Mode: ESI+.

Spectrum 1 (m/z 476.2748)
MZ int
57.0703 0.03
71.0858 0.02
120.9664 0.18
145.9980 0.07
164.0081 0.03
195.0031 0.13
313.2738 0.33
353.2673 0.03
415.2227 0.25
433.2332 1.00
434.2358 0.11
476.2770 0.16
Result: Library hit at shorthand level: LPE 16:0 | C21H44NO7P | [M+Na]+. Belongs to lysophosphatidylethanolamine. It comes off at 6.2 min.
Peak assignments: 57.0703: C4H9+; 71.0858: C5H11+; 145.9980: C2H6NNaO3P+; 164.0081: C2H8NNaO4P+; 195.0031: C3H9NaO6P+; 313.2738: C19H37O3+; 353.2673: C19H38NaO4+; 415.2227: C19H37NaO6P+; 433.2332: C19H39NaO7P+; 476.2770: C21H44NNaO7P+ precursor

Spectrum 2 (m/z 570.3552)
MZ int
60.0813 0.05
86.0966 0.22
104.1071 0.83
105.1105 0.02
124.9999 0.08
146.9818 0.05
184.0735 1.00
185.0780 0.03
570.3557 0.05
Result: Likely formula C30H52NO7P ([M+H]+, ion C30H53NO7P+). Likely class: Glycerophospholipids. Estimated probability 0.99. It comes off at 6.2 min.
Peak assignments: 60.0813: C3H10N+; 86.0966: C5H12N+; 104.1071: C5H14NO+; 124.9999: C2H6O4P+; 184.0735: C5H15NO4P+; 570.3557: C30H53NO7P+ precursor

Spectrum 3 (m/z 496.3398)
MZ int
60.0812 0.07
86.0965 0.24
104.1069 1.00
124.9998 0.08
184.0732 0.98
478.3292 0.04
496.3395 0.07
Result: [M+H]+ of LPC 16:0, C24H50NO7P (rule-based lipid annotation). It comes off at 6.2 min.
Peak assignments: 60.0812: C3H10N+; 86.0965: C5H12N+; 104.1069: C5H14NO+; 124.9998: C2H6O4P+; 184.0732: C5H15NO4P+; 496.3395: C24H51NO7P+ precursor

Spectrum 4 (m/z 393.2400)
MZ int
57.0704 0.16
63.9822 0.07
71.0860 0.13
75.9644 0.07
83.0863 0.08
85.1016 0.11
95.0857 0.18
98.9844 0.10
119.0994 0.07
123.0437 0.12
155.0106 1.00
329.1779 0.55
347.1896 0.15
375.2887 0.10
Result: The ion is C19H38O6P+. Likely class: Glycerophospholipids. Estimated probability 0.96. It comes off at 6.2 min.
Peak assignments: 57.0704: C4H9+; 71.0860: C5H11+; 83.0863: C6H11+; 85.1016: C6H13+; 95.0857: C7H11+; 98.9844: H4O4P+; 123.0437: C7H7O2+; 155.0106: C3H8O5P+

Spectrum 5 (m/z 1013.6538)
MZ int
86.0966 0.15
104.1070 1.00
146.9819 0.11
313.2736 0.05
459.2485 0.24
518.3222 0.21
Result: The ion is C48H100N2NaO14P2+. Likely class: Glycerophospholipids. Estimated probability 0.99. It comes off at 6.2 min.
Peak assignments: 86.0966: C5H12N+; 104.1070: C5H14NO+; 146.9819: C2H5NaO4P+; 518.3222: C24H50NNaO7P+

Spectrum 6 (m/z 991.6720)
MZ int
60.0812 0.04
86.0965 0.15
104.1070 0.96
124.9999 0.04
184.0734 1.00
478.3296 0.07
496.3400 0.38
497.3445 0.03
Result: The ion is C48H101N2O14P2+. Likely class: Glycerophospholipids. Estimated probability 0.98. It comes off at 6.2 min.
Peak assignments: 86.0965: C5H12N+; 104.1070: C5H14NO+; 124.9999: C2H6O4P+; 184.0734: C5H15NO4P+; 478.3296: C24H49NO6P+; 496.3400: C24H51NO7P+

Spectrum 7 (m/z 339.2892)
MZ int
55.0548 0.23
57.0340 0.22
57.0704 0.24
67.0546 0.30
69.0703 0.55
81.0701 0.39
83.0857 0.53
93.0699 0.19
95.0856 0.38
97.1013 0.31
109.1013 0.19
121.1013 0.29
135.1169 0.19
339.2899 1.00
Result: The ion is C21H39O3+. Likely class: Glycerolipids. Estimated probability 1.00. It comes off at 6.2 min.
Peak assignments: 55.0548: C4H7+; 57.0340: C3H5O+; 57.0704: C4H9+; 67.0546: C5H7+; 69.0703: C5H9+; 81.0701: C6H9+; 83.0857: C6H11+; 93.0699: C7H9+; 95.0856: C7H11+; 97.1013: C7H13+; 109.1013: C8H13+; 121.1013: C9H13+; 135.1169: C10H15+; 339.2899: C21H39O3+ precursor

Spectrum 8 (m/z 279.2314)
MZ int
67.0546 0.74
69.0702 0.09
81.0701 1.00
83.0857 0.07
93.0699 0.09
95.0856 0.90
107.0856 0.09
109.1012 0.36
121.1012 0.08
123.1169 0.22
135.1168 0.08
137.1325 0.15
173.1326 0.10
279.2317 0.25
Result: The ion is C18H31O2+. Likely class: Fatty Acyls. Estimated probability 1.00. It comes off at 6.3 min.
Peak assignments: 67.0546: C5H7+; 69.0702: C5H9+; 81.0701: C6H9+; 83.0857: C6H11+; 93.0699: C7H9+; 95.0856: C7H11+; 107.0856: C8H11+; 109.1012: C8H13+; 121.1012: C9H13+; 123.1169: C9H15+; 135.1168: C10H15+; 137.1325: C10H17+; 279.2317: C18H31O2+ precursor

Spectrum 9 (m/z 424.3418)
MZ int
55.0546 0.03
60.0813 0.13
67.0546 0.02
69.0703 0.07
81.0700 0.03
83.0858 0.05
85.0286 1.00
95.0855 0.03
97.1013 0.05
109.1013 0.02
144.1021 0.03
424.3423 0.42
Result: The ion is C25H46NO4+. Likely class: Fatty Acyls. Estimated probability 1.00. It comes off at 6.3 min.
Peak assignments: 60.0813: C3H10N+; 69.0703: C5H9+; 83.0858: C6H11+; 85.0286: C4H5O2+; 97.1013: C7H13+; 424.3423: C25H46NO4+ precursor

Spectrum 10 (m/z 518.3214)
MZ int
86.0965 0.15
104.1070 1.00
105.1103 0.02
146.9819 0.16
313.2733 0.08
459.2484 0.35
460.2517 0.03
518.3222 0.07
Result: Lipid LPC 16:0 (C24H50NO7P, [M+Na]+), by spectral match. Branching and the place of the chain on the backbone are not determined. It comes off at 6.3 min.
Peak assignments: 86.0965: C5H12N+; 104.1070: C5H14NO+; 146.9819: C2H5NaO4P+; 313.2733: C19H37O3+; 459.2484: C21H41NaO7P+; 518.3222: C24H50NNaO7P+ precursor

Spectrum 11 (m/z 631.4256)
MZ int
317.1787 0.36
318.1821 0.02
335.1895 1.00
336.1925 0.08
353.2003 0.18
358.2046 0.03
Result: No confident match or formula. It comes off at 6.3 min.

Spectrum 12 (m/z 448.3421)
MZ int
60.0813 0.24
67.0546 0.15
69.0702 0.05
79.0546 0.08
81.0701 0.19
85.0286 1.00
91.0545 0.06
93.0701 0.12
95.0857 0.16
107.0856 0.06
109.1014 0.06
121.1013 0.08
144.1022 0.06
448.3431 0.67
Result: C27H45NO4, seen as [M+H]+: CAR 20:4. Class: acylcarnitine. It comes off at 6.3 min.
Peak assignments: 60.0813: C3H10N+; 67.0546: C5H7+; 69.0702: C5H9+; 79.0546: C6H7+; 81.0701: C6H9+; 85.0286: C4H5O2+; 91.0545: C7H7+; 93.0701: C7H9+; 95.0857: C7H11+; 107.0856: C8H11+; 109.1014: C8H13+; 121.1013: C9H13+; 144.1022: C7H14NO2+; 448.3431: C27H46NO4+ precursor

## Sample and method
Sample origin: Mus musculus
Acquired on: Q Exactive
Extract: methanol-water (1:1)
Material: ileum
Method: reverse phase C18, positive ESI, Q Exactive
Data set: ABX 3D Mouse Plates 1-16
Accession: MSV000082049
